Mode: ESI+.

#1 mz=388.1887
mz: 86.095; RelativeIntensity: 48; ann: C5H12N+
mz: 98.060; RelativeIntensity: 50; ann: C5H8NO+
mz: 116.070; RelativeIntensity: 100; ann: C5H10NO2+
mz: 120.081; RelativeIntensity: 37; ann: C8H10N+
mz: 126.055; RelativeIntensity: 65; ann: C6H8NO2+
mz: 129.101; RelativeIntensity: 19; ann: C6H13N2O+
mz: 130.066; RelativeIntensity: 22; ann: C9H8N+
mz: 245.127; RelativeIntensity: 65; ann: C14H17N2O2+
mz: 273.127; RelativeIntensity: 58
mz: 388.188; RelativeIntensity: 35; ann: precursor
Which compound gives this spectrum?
Ion C20H26N3O5+, likely [M+H]+ of C20H25N3O5; structure open. Class: Carboxylic acids and derivatives. (p = 0.92). Observed at 196 s.
Candidates for C20H25N3O5 [M+H]+, with the chance of each: O=CN1CCCC1C(=O)NC(Cc1ccccc1)C(=O)N1CCCC1C(=O)O (in silico) (20%); something else (80%)

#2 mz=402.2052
mz: 86.096; RelativeIntensity: 32; ann: C5H12N+
mz: 112.076; RelativeIntensity: 61; ann: C6H10NO+
mz: 116.071; RelativeIntensity: 21; ann: C5H10NO2+
mz: 120.081; RelativeIntensity: 17; ann: C8H10N+
mz: 136.077; RelativeIntensity: 16; ann: C8H10NO+
mz: 140.071; RelativeIntensity: 100; ann: C7H10NO2+
mz: 259.145; RelativeIntensity: 27; ann: C15H19N2O2+
mz: 287.142; RelativeIntensity: 65
mz: 400.246; RelativeIntensity: 26
mz: 402.208; RelativeIntensity: 26
Best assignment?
Ion C21H28N3O5+, likely [M+H]+ of C21H27N3O5; structure open. Class: Polypeptides. (p = 0.94). Observed at 204 s.
Candidates for C21H27N3O5 [M+H]+, with the chance of each: CC(=O)N1CCCC1C(=O)NC(Cc1ccccc1)C(=O)N1CCCC1C(=O)O (in silico) (23%); something else (77%)

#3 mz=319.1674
mz: 86.095; RelativeIntensity: 17; ann: C5H12N+
mz: 148.077; RelativeIntensity: 65; ann: C9H10NO+
mz: 166.087; RelativeIntensity: 100; ann: C9H12NO2+
mz: 176.071; RelativeIntensity: 19; ann: C10H10NO2+
mz: 194.084; RelativeIntensity: 80
mz: 259.145; RelativeIntensity: 12; ann: C15H19N2O2+ loss of C2H4O2
mz: 273.162; RelativeIntensity: 14
mz: 291.173; RelativeIntensity: 15; ann: C16H23N2O3+ loss of CO
mz: 301.159; RelativeIntensity: 35
mz: 319.167; RelativeIntensity: 44; ann: precursor
What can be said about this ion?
Ion C17H23N2O4+, likely [M+H]+ of C17H22N2O4; structure open. (p = 0.92). Observed at 217 s.

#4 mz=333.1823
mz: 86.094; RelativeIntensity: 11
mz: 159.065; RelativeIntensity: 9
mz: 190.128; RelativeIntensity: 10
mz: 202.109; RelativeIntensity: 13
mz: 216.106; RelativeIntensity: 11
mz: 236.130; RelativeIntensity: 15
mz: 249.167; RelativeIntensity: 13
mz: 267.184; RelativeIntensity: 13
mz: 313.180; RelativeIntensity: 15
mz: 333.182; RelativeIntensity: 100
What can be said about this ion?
No confident match or formula. Observed at 218 s.

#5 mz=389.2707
mz: 157.100; RelativeIntensity: 14; ann: C12H13+
mz: 160.133; RelativeIntensity: 14
mz: 201.130; RelativeIntensity: 15
mz: 211.152; RelativeIntensity: 16
mz: 271.169; RelativeIntensity: 16; ann: C18H23O2+
mz: 353.247; RelativeIntensity: 97; ann: C24H33O2+ loss of 2 H2O
mz: 354.249; RelativeIntensity: 18
mz: 371.263; RelativeIntensity: 72
mz: 387.255; RelativeIntensity: 19
mz: 389.272; RelativeIntensity: 100; ann: precursor
What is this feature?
Composition C24H37O4+; not identified further. Class: Steroids and steroid derivatives. (p = 0.99). Observed at 232 s.
Candidates, with the chance of each: 3,12-Diketocholanic acid, CC(CCC(=O)O)C1CCC2C3CCC4CC(=O)CCC4(C)C3CC(=O)C12C as [M+H]+ (13%); 3,11-Dioxo-5beta-cholan-24-oic Acid, CC(CCC(=O)O)C1CCC2C3CCC4CC(=O)CCC4(C)C3C(=O)CC12C as [M+H]+ (4%); 7-Ketodeoxycholic acid, CC(CCC(=O)O)C1CCC2C3C(=O)CC4CC(O)CCC4(C)C3CC(O)C12C as [M+H-H2O]+ (4%); 3,6-Diketocholanic acid, CC(CCC(=O)O)C1CCC2C3CC(=O)C4CC(=O)CCC4(C)C3CCC12C as [M+H]+ (3%); something else (76%)

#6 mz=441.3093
mz: 86.096; RelativeIntensity: 8; ann: C5H12N+
mz: 199.183; RelativeIntensity: 4
mz: 215.141; RelativeIntensity: 100; ann: C10H19N2O3+
mz: 216.144; RelativeIntensity: 14
mz: 227.175; RelativeIntensity: 3
mz: 229.157; RelativeIntensity: 3
mz: 385.240; RelativeIntensity: 3
mz: 439.173; RelativeIntensity: 4
mz: 439.235; RelativeIntensity: 5
mz: 441.309; RelativeIntensity: 34; ann: precursor
Best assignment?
Ion C22H41N4O5+, likely [M+H]+ of C22H40N4O5; structure open. Class: Polypeptides. (p = 0.94). Observed at 239 s.
Candidates for C22H40N4O5 [M+H]+, with the chance of each: CC(C)CC(N)C(=O)NC(CC(C)C)C(=O)N1CCCC1C(=O)NC(C(=O)O)C(C)C (in silico) (5%); CCC(C)C(NC(=O)C(N)CC(C)C)C(=O)N1CCCC1C(=O)NC(C(=O)O)C(C)C (in silico) (3%); CCC(C)C(N)C(=O)NC(CC(C)C)C(=O)N1CCCC1C(=O)NC(C(=O)O)C(C)C (in silico) (3%); something else (89%)

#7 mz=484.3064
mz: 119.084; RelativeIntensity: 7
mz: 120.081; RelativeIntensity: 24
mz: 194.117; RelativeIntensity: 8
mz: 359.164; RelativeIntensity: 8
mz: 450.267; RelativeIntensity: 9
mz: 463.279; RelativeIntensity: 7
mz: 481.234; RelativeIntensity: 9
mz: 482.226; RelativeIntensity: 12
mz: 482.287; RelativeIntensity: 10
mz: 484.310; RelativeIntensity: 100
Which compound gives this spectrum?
No annotation. Observed at 239 s.

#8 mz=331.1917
mz: 189.112; RelativeIntensity: 24; ann: C9H17O4+
mz: 199.113; RelativeIntensity: 23; ann: C14H15O+
mz: 209.156; RelativeIntensity: 20
mz: 211.110; RelativeIntensity: 21; ann: C15H15O+
mz: 211.150; RelativeIntensity: 29; ann: C16H19+
mz: 219.141; RelativeIntensity: 34
mz: 237.150; RelativeIntensity: 23; ann: C14H21O3+ loss of C6H6O
mz: 267.174; RelativeIntensity: 100; ann: C19H23O+ loss of CH2O2 + H2O
mz: 285.186; RelativeIntensity: 38; ann: C19H25O2+ loss of CH2O2
mz: 315.162; RelativeIntensity: 43
What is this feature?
Composition C20H27O4+; not identified further. (p = 0.99). Observed at 244 s.

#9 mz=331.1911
mz: 95.088; RelativeIntensity: 22
mz: 169.101; RelativeIntensity: 23; ann: C13H13+
mz: 211.110; RelativeIntensity: 28; ann: C15H15O+
mz: 219.139; RelativeIntensity: 32; ann: C14H19O2+
mz: 237.153; RelativeIntensity: 31
mz: 267.176; RelativeIntensity: 100; ann: C19H23O+ loss of CH2O2 + H2O
mz: 285.186; RelativeIntensity: 50; ann: C19H25O2+ loss of CH2O2
mz: 313.185; RelativeIntensity: 28
mz: 315.160; RelativeIntensity: 51; ann: C19H23O4+ loss of CH4
mz: 331.192; RelativeIntensity: 37
Best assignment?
Composition C20H27O4+; not identified further. (p = 1.00). Observed at 245 s.

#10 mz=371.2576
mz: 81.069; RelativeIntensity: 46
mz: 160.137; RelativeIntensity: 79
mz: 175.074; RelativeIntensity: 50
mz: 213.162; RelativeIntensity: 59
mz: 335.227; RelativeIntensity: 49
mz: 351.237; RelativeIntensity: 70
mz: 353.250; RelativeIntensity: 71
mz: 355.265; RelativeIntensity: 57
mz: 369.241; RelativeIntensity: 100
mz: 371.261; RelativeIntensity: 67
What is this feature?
No annotation. Observed at 252 s.

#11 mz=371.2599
mz: 86.097; RelativeIntensity: 10
mz: 145.102; RelativeIntensity: 24; ann: C11H13+
mz: 185.134; RelativeIntensity: 11; ann: C14H17+
mz: 213.162; RelativeIntensity: 11
mz: 341.248; RelativeIntensity: 11; ann: C23H33O2+ loss of CH2O
mz: 353.248; RelativeIntensity: 76; ann: C24H33O2+ loss of H2O
mz: 354.253; RelativeIntensity: 21
mz: 355.264; RelativeIntensity: 26
mz: 369.231; RelativeIntensity: 17
mz: 371.259; RelativeIntensity: 100; ann: precursor
Best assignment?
Formula only (level 4): ion C24H35O3+; adduct uncertain. Observed at 256 s.

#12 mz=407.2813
mz: 159.119; RelativeIntensity: 18
mz: 335.240; RelativeIntensity: 20; ann: C24H31O+ loss of H8O4
mz: 353.251; RelativeIntensity: 46; ann: C24H33O2+ loss of 3 H2O
mz: 369.244; RelativeIntensity: 21
mz: 371.260; RelativeIntensity: 100; ann: C24H35O3+ loss of 2 H2O
mz: 372.262; RelativeIntensity: 24
mz: 387.259; RelativeIntensity: 28
mz: 388.288; RelativeIntensity: 17
mz: 389.283; RelativeIntensity: 20
mz: 407.287; RelativeIntensity: 20
What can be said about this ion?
Composition C24H39O5+; not identified further. Class: Steroids and steroid derivatives. (p = 0.98). Observed at 257 s.
Candidates for C24H38O5 [M+H]+, with the chance of each: 7-Ketodeoxycholic acid, CC(CCC(=O)O)C1CCC2C3C(=O)CC4CC(O)CCC4(C)C3CC(O)C12C (5%); CC(CCC(=O)O)C1CCC2C3C(CCC12C)C1(C)CCC(O)CC1(O)C3C=O (4%); 3alpha,9alpha-Dihydroxy-11-oxo-5beta-cholan-24-oic Acid, CC(CCC(=O)O)C1CCC2C3CCC4CC(O)CCC4(C)C3(O)C(=O)CC12C (4%); something else (87%)

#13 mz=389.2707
mz: 145.103; RelativeIntensity: 15
mz: 157.102; RelativeIntensity: 21; ann: C12H13+
mz: 211.149; RelativeIntensity: 13; ann: C16H19+
mz: 271.214; RelativeIntensity: 14
mz: 335.243; RelativeIntensity: 16
mz: 353.250; RelativeIntensity: 92; ann: C24H33O2+ loss of 2 H2O
mz: 354.254; RelativeIntensity: 17
mz: 371.259; RelativeIntensity: 90; ann: C24H35O3+ loss of H2O
mz: 372.265; RelativeIntensity: 15
mz: 389.271; RelativeIntensity: 100; ann: precursor
Which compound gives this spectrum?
Composition C24H37O4+; not identified further. Class: Steroids and steroid derivatives. (p = 1.00). Observed at 259 s.

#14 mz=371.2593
mz: 157.100; RelativeIntensity: 12; ann: C12H13+
mz: 159.119; RelativeIntensity: 12
mz: 169.101; RelativeIntensity: 11; ann: C13H13+
mz: 173.131; RelativeIntensity: 12; ann: C13H17+
mz: 197.131; RelativeIntensity: 13; ann: C15H17+
mz: 253.197; RelativeIntensity: 13; ann: C19H25+
mz: 353.248; RelativeIntensity: 92; ann: C24H33O2+ loss of H2O
mz: 354.252; RelativeIntensity: 17
mz: 355.263; RelativeIntensity: 22
mz: 371.258; RelativeIntensity: 100; ann: precursor
What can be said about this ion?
Composition C24H35O3+; not identified further. (p = 0.98). Observed at 261 s.

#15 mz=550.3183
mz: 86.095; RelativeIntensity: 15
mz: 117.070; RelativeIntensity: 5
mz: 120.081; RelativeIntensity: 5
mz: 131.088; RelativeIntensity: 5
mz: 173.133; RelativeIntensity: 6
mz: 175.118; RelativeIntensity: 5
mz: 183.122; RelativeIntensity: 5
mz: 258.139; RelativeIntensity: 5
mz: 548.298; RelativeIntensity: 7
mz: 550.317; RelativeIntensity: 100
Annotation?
No confident match or formula. Observed at 264 s.

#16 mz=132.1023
mz: 77.036; RelativeIntensity: 3
mz: 86.096; RelativeIntensity: 100; ann: C5H12N+ loss of CH2O2
mz: 87.100; RelativeIntensity: 8
mz: 116.033; RelativeIntensity: 5
mz: 132.102; RelativeIntensity: 89; ann: precursor
Best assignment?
Ion C6H14NO2+, likely [M+H]+ of C6H13NO2; structure open. Class: Carboxylic acids and derivatives. (p = 0.99). Observed at 265 s.
Candidates for C6H13NO2 [M+H]+, with the chance of each: 2-(propylamino)propanoic acid, CCCNC(C)C(=O)O (7%); Leucine, CC(C)CC(N)C(=O)O (7%); something else (86%)

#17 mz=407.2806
mz: 180.106; RelativeIntensity: 22
mz: 213.164; RelativeIntensity: 23; ann: C16H21+
mz: 353.250; RelativeIntensity: 100; ann: C24H33O2+ loss of 3 H2O
mz: 369.242; RelativeIntensity: 23
mz: 371.260; RelativeIntensity: 93; ann: C24H35O3+ loss of 2 H2O
mz: 372.265; RelativeIntensity: 25
mz: 387.255; RelativeIntensity: 45
mz: 389.269; RelativeIntensity: 65; ann: C24H37O4+ loss of H2O
mz: 405.266; RelativeIntensity: 65
mz: 407.280; RelativeIntensity: 39; ann: precursor
Which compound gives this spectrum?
Composition C24H39O5+; not identified further. Class: Steroids and steroid derivatives. (p = 0.98). Observed at 269 s.

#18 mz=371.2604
mz: 95.085; RelativeIntensity: 17; ann: C7H11+
mz: 169.103; RelativeIntensity: 8
mz: 211.146; RelativeIntensity: 8
mz: 271.205; RelativeIntensity: 10; ann: C19H27O+
mz: 335.239; RelativeIntensity: 21; ann: C24H31O+ loss of 2 H2O
mz: 337.253; RelativeIntensity: 11
mz: 353.249; RelativeIntensity: 52; ann: C24H33O2+ loss of H2O
mz: 354.251; RelativeIntensity: 13
mz: 355.261; RelativeIntensity: 25
mz: 371.260; RelativeIntensity: 100; ann: precursor
What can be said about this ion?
Composition C24H35O3+; not identified further. Class: Steroids and steroid derivatives. (p = 1.00) Possibly an in-source product of scan 17. Observed at 271 s.

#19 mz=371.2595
mz: 95.086; RelativeIntensity: 8; ann: C7H11+
mz: 119.085; RelativeIntensity: 8; ann: C9H11+
mz: 159.119; RelativeIntensity: 10
mz: 211.151; RelativeIntensity: 8
mz: 237.168; RelativeIntensity: 8
mz: 335.240; RelativeIntensity: 9
mz: 353.249; RelativeIntensity: 34; ann: C24H33O2+ loss of H2O
mz: 354.252; RelativeIntensity: 12
mz: 355.264; RelativeIntensity: 19
mz: 371.261; RelativeIntensity: 100; ann: precursor
What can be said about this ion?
Composition C24H35O3+; not identified further. Class: Steroids and steroid derivatives. (p = 1.00). Observed at 272 s.

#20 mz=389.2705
mz: 145.101; RelativeIntensity: 7; ann: C11H13+
mz: 270.200; RelativeIntensity: 9
mz: 335.241; RelativeIntensity: 11
mz: 353.249; RelativeIntensity: 45; ann: C24H33O2+ loss of 2 H2O
mz: 354.254; RelativeIntensity: 9
mz: 355.263; RelativeIntensity: 16
mz: 371.260; RelativeIntensity: 100; ann: C24H35O3+ loss of H2O
mz: 372.265; RelativeIntensity: 22
mz: 373.275; RelativeIntensity: 8
mz: 389.270; RelativeIntensity: 16; ann: precursor
Annotation?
Composition C24H37O4+; not identified further. Class: Steroids and steroid derivatives. (p = 1.00). Observed at 273 s.

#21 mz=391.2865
mz: 147.118; RelativeIntensity: 7
mz: 159.118; RelativeIntensity: 7; ann: C12H15+
mz: 245.155; RelativeIntensity: 7; ann: C16H21O2+
mz: 309.261; RelativeIntensity: 8
mz: 337.254; RelativeIntensity: 13; ann: C24H33O+ loss of 3 H2O
mz: 355.266; RelativeIntensity: 100; ann: C24H35O2+ loss of 2 H2O
mz: 356.269; RelativeIntensity: 23
mz: 373.277; RelativeIntensity: 47; ann: C24H37O3+ loss of H2O
mz: 374.280; RelativeIntensity: 12
mz: 391.286; RelativeIntensity: 38; ann: precursor
What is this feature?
Composition C24H39O4+; not identified further. Class: Steroids and steroid derivatives. (p = 1.00). Observed at 278 s.

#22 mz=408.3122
mz: 227.183; RelativeIntensity: 15
mz: 353.253; RelativeIntensity: 39
mz: 355.263; RelativeIntensity: 100; ann: C24H35O2+ loss of 2 H2O + NH3
mz: 356.266; RelativeIntensity: 16
mz: 370.246; RelativeIntensity: 16
mz: 371.257; RelativeIntensity: 30
mz: 373.276; RelativeIntensity: 77; ann: C24H37O3+ loss of H2O + NH3
mz: 374.280; RelativeIntensity: 15
mz: 389.272; RelativeIntensity: 27
mz: 390.278; RelativeIntensity: 19
Annotation?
Composition C24H42NO4+; not identified further. Class: Steroids and steroid derivatives. (p = 0.99). Observed at 281 s.

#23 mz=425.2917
mz: 159.118; RelativeIntensity: 12; ann: C12H15+
mz: 197.132; RelativeIntensity: 9; ann: C15H17+
mz: 335.238; RelativeIntensity: 15; ann: C24H31O+ loss of H10O5
mz: 353.248; RelativeIntensity: 72; ann: C24H33O2+ loss of H8O4
mz: 354.254; RelativeIntensity: 13
mz: 371.260; RelativeIntensity: 100; ann: C24H35O3+ loss of 3 H2O
mz: 372.264; RelativeIntensity: 22
mz: 389.269; RelativeIntensity: 34; ann: C24H37O4+ loss of 2 H2O
mz: 391.277; RelativeIntensity: 9
mz: 407.279; RelativeIntensity: 11; ann: C24H39O5+ loss of H2O
Which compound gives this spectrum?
Ion C24H41O6+, likely [M+H]+ of C24H40O6; structure open. Class: Steroids and steroid derivatives. (p = 0.93). Observed at 282 s.

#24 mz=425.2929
mz: 159.116; RelativeIntensity: 10; ann: C12H15+
mz: 353.249; RelativeIntensity: 66; ann: C24H33O2+ loss of H8O4
mz: 354.254; RelativeIntensity: 24
mz: 355.269; RelativeIntensity: 13
mz: 369.247; RelativeIntensity: 9
mz: 371.261; RelativeIntensity: 100; ann: C24H35O3+ loss of 3 H2O
mz: 372.260; RelativeIntensity: 18
mz: 389.272; RelativeIntensity: 59; ann: C24H37O4+ loss of 2 H2O
mz: 407.277; RelativeIntensity: 14; ann: C24H39O5+ loss of H2O
mz: 425.294; RelativeIntensity: 11; ann: precursor
What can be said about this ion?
Ion C24H41O6+, likely [M+H]+ of C24H40O6; structure open. Class: Steroids and steroid derivatives. (p = 0.94). Observed at 283 s.

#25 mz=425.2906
mz: 197.133; RelativeIntensity: 18; ann: C15H17+
mz: 335.242; RelativeIntensity: 26; ann: C17H35O6+ loss of C7H6
mz: 353.250; RelativeIntensity: 85; ann: C24H33O2+ loss of H8O4
mz: 354.252; RelativeIntensity: 30
mz: 355.264; RelativeIntensity: 54
mz: 371.259; RelativeIntensity: 100; ann: C24H35O3+ loss of 3 H2O
mz: 372.264; RelativeIntensity: 19
mz: 389.268; RelativeIntensity: 43; ann: C24H37O4+ loss of 2 H2O
mz: 407.286; RelativeIntensity: 29
mz: 425.292; RelativeIntensity: 18; ann: precursor
What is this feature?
Composition C24H41O6+; not identified further. Class: Steroids and steroid derivatives. (p = 0.96). Observed at 284 s.

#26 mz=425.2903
mz: 185.131; RelativeIntensity: 16; ann: C14H17+
mz: 197.134; RelativeIntensity: 16; ann: C15H17+
mz: 343.263; RelativeIntensity: 14; ann: C23H35O2+ loss of CH6O4
mz: 353.249; RelativeIntensity: 93; ann: C24H33O2+ loss of H8O4
mz: 355.264; RelativeIntensity: 46
mz: 356.268; RelativeIntensity: 22
mz: 371.258; RelativeIntensity: 100; ann: C24H35O3+ loss of 3 H2O
mz: 372.265; RelativeIntensity: 15
mz: 389.270; RelativeIntensity: 89; ann: C24H37O4+ loss of 2 H2O
mz: 407.290; RelativeIntensity: 21
Identity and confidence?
Ion C24H41O6+, likely [M+H]+ of C24H40O6; structure open. Class: Steroids and steroid derivatives. (p = 0.92). Observed at 285 s.
Candidates for C24H40O6 [M+H]+, with the chance of each: CC(CCC(=O)O)C1CCC2C3C(O)C(O)C4CC(O)CCC4(C)C3CC(O)C12C (6%); CC(CCC(=O)O)C1CCC2C3C(O)C(O)C4CC(O)C(O)CC4(C)C3CCC12C (4%); 2b-Hydroxycholate, CC(CCC(=O)O)C1CCC2C3C(O)CC4CC(O)C(O)CC4(C)C3CC(O)C12C (4%); something else (86%)

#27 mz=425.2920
mz: 309.223; RelativeIntensity: 19; ann: C22H29O+
mz: 335.240; RelativeIntensity: 19
mz: 353.248; RelativeIntensity: 84; ann: C24H33O2+ loss of H8O4
mz: 354.251; RelativeIntensity: 18
mz: 355.265; RelativeIntensity: 49
mz: 371.258; RelativeIntensity: 100; ann: C24H35O3+ loss of 3 H2O
mz: 372.267; RelativeIntensity: 16
mz: 389.270; RelativeIntensity: 45; ann: C24H37O4+ loss of 2 H2O
mz: 390.277; RelativeIntensity: 17
mz: 407.272; RelativeIntensity: 20
Which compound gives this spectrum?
Ion C24H41O6+, likely [M+H]+ of C24H40O6; structure open. Class: Steroids and steroid derivatives. (p = 0.92). Observed at 286 s.

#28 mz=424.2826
mz: 168.139; RelativeIntensity: 38; ann: C10H18NO+
mz: 196.135; RelativeIntensity: 100; ann: C11H18NO2+
mz: 309.219; RelativeIntensity: 47
mz: 369.243; RelativeIntensity: 26
mz: 371.263; RelativeIntensity: 22
mz: 373.273; RelativeIntensity: 24
mz: 387.256; RelativeIntensity: 50
mz: 389.269; RelativeIntensity: 28
mz: 405.267; RelativeIntensity: 32
mz: 407.272; RelativeIntensity: 22
What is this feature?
Ion C22H38N3O5+, likely [M+H]+ of C22H37N3O5; structure open. (p = 0.90). Observed at 292 s.

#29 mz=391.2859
mz: 147.117; RelativeIntensity: 15; ann: C11H15+
mz: 337.252; RelativeIntensity: 20; ann: C24H33O+ loss of 3 H2O
mz: 353.248; RelativeIntensity: 22
mz: 355.265; RelativeIntensity: 92; ann: C24H35O2+ loss of 2 H2O
mz: 356.273; RelativeIntensity: 10
mz: 371.259; RelativeIntensity: 21
mz: 373.275; RelativeIntensity: 100; ann: C24H37O3+ loss of H2O
mz: 374.280; RelativeIntensity: 32
mz: 389.266; RelativeIntensity: 22
mz: 391.286; RelativeIntensity: 20; ann: precursor
What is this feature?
Composition C24H39O4+; not identified further. Class: Steroids and steroid derivatives. (p = 1.00). Observed at 292 s.

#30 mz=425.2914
mz: 133.100; RelativeIntensity: 13; ann: C10H13+
mz: 159.116; RelativeIntensity: 14; ann: C12H15+
mz: 353.248; RelativeIntensity: 100; ann: C24H33O2+ loss of H8O4
mz: 354.248; RelativeIntensity: 23
mz: 370.253; RelativeIntensity: 18
mz: 371.261; RelativeIntensity: 78; ann: C24H35O3+ loss of 3 H2O
mz: 372.262; RelativeIntensity: 19
mz: 387.258; RelativeIntensity: 33
mz: 389.268; RelativeIntensity: 42; ann: C24H37O4+ loss of 2 H2O
mz: 425.293; RelativeIntensity: 23; ann: precursor
What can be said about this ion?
Composition C24H41O6+; not identified further. Class: Steroids and steroid derivatives. (p = 0.92). Observed at 298 s.

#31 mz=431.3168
mz: 147.118; RelativeIntensity: 8; ann: C11H15+
mz: 159.118; RelativeIntensity: 12
mz: 199.150; RelativeIntensity: 9
mz: 213.163; RelativeIntensity: 9; ann: C16H21+
mz: 227.177; RelativeIntensity: 8
mz: 411.258; RelativeIntensity: 8
mz: 413.306; RelativeIntensity: 100; ann: C27H41O3+ loss of H2O
mz: 414.308; RelativeIntensity: 12
mz: 429.290; RelativeIntensity: 9
mz: 431.315; RelativeIntensity: 53; ann: precursor
Which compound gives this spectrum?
Composition C27H43O4+; not identified further. Class: Steroids and steroid derivatives. (p = 0.95). Observed at 299 s.
Candidates for C27H46O6 [M+H-2H2O]+, with the chance of each: CC(CCC(=O)OCCCO)C1CCC2C3C(O)CC4CC(O)CCC4(C)C3CC(O)C12C (9%); COCCOC(=O)CCC(C)C1CCC2C3C(O)CC4CC(O)CCC4(C)C3CC(O)C12C (5%); something else (86%)

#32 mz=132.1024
mz: 86.096; RelativeIntensity: 100; ann: C5H12N+ loss of CH2O2
mz: 87.097; RelativeIntensity: 3
mz: 88.038; RelativeIntensity: 3
mz: 113.963; RelativeIntensity: 3
mz: 132.102; RelativeIntensity: 89; ann: precursor
What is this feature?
Ion C6H14NO2+, likely [M+H]+ of C6H13NO2; structure open. Class: Carboxylic acids and derivatives. (p = 0.99). Observed at 300 s.
Candidates for C6H13NO2 [M+H]+, with the chance of each: Leucine, CC(C)CC(N)C(=O)O (25%); Isoleucine, CCC(C)C(N)C(=O)O (6%); something else (69%)

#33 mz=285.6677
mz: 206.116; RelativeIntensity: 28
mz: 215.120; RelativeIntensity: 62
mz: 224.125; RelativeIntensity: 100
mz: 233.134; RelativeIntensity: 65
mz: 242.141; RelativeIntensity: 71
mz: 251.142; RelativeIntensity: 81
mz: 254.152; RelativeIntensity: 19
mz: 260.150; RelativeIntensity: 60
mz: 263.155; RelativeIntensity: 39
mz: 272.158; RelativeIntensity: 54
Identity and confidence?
Unassigned. Observed at 304 s.

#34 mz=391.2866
mz: 135.118; RelativeIntensity: 7
mz: 147.117; RelativeIntensity: 8; ann: C11H15+
mz: 159.118; RelativeIntensity: 18; ann: C12H15+
mz: 161.134; RelativeIntensity: 9
mz: 337.253; RelativeIntensity: 15; ann: C24H33O+ loss of 3 H2O
mz: 355.265; RelativeIntensity: 100; ann: C24H35O2+ loss of 2 H2O
mz: 356.267; RelativeIntensity: 20
mz: 373.276; RelativeIntensity: 75; ann: C24H37O3+ loss of H2O
mz: 374.281; RelativeIntensity: 17
mz: 391.287; RelativeIntensity: 6; ann: precursor
Identity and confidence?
Composition C24H39O4+; not identified further. Class: Steroids and steroid derivatives. Possibly formed in the source. (p = 1.00). Observed at 306 s.

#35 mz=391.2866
mz: 147.118; RelativeIntensity: 7
mz: 159.118; RelativeIntensity: 11; ann: C12H15+
mz: 161.133; RelativeIntensity: 7; ann: C12H17+
mz: 173.133; RelativeIntensity: 5; ann: C13H17+
mz: 337.256; RelativeIntensity: 13
mz: 355.265; RelativeIntensity: 100; ann: C24H35O2+ loss of 2 H2O
mz: 356.269; RelativeIntensity: 20
mz: 373.276; RelativeIntensity: 65; ann: C24H37O3+ loss of H2O
mz: 374.281; RelativeIntensity: 14
mz: 391.286; RelativeIntensity: 10; ann: precursor
Annotation?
Composition C24H39O4+; not identified further. Class: Steroids and steroid derivatives. Possibly formed in the source. (p = 1.00). Observed at 307 s.

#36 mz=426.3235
mz: 133.101; RelativeIntensity: 18; ann: C10H13+
mz: 159.117; RelativeIntensity: 18; ann: C12H15+
mz: 353.254; RelativeIntensity: 25
mz: 355.264; RelativeIntensity: 100; ann: C24H35O2+ loss of H9NO3
mz: 356.270; RelativeIntensity: 15
mz: 371.258; RelativeIntensity: 49
mz: 372.264; RelativeIntensity: 14
mz: 373.275; RelativeIntensity: 72; ann: C24H37O3+ loss of 2 H2O + NH3
mz: 389.271; RelativeIntensity: 23
mz: 424.254; RelativeIntensity: 14
Identity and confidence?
Composition C24H44NO5+; not identified further. Class: Steroids and steroid derivatives. (p = 1.00). Observed at 307 s.

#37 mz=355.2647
mz: 121.101; RelativeIntensity: 8; ann: C9H13+
mz: 135.117; RelativeIntensity: 5; ann: C10H15+
mz: 149.133; RelativeIntensity: 5; ann: C11H17+
mz: 159.117; RelativeIntensity: 10; ann: C12H15+
mz: 161.134; RelativeIntensity: 10; ann: C12H17+
mz: 215.182; RelativeIntensity: 4
mz: 255.214; RelativeIntensity: 5
mz: 337.253; RelativeIntensity: 7; ann: C24H33O+ loss of H2O
mz: 341.252; RelativeIntensity: 5
mz: 355.265; RelativeIntensity: 100; ann: precursor
Which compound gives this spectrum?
Composition C24H35O2+; not identified further. (p = 0.98). Observed at 308 s.

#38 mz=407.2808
mz: 213.166; RelativeIntensity: 19; ann: C16H21+
mz: 243.140; RelativeIntensity: 22
mz: 307.245; RelativeIntensity: 27; ann: C16H35O5+
mz: 335.238; RelativeIntensity: 22; ann: C24H31O+ loss of H8O4
mz: 353.249; RelativeIntensity: 100; ann: C24H33O2+ loss of 3 H2O
mz: 354.252; RelativeIntensity: 21
mz: 371.259; RelativeIntensity: 40; ann: C24H35O3+ loss of 2 H2O
mz: 389.272; RelativeIntensity: 56; ann: C24H37O4+ loss of H2O
mz: 390.276; RelativeIntensity: 15
mz: 407.281; RelativeIntensity: 28; ann: precursor
Which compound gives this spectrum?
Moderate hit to 3-alpha-7-beta-12-keto, CC(CCC(=O)O)C1CCC2C3C(O)CC4CC(O)CCC4(C)C3CC(=O)C12C; C24H38O5 as [M+H]+. The formula is firmer than the structure. Compound class: Lipids and lipid-like molecules / Steroids and steroid derivatives. Observed at 313 s.

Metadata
Sample origin: Mus musculus
MS platform: maXis
Study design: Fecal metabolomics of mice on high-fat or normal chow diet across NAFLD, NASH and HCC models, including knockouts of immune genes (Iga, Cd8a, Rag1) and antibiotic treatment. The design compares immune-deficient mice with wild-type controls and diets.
Genotype: Iga knockout
Material: feces
Antibiotics: none
Treatment: high-fat diet
Extract: ethanol-water (9:1)
Time: 11 months
Method: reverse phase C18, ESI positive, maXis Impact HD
Strain: C57Bl/6
Health: obese no IgA
Dataset: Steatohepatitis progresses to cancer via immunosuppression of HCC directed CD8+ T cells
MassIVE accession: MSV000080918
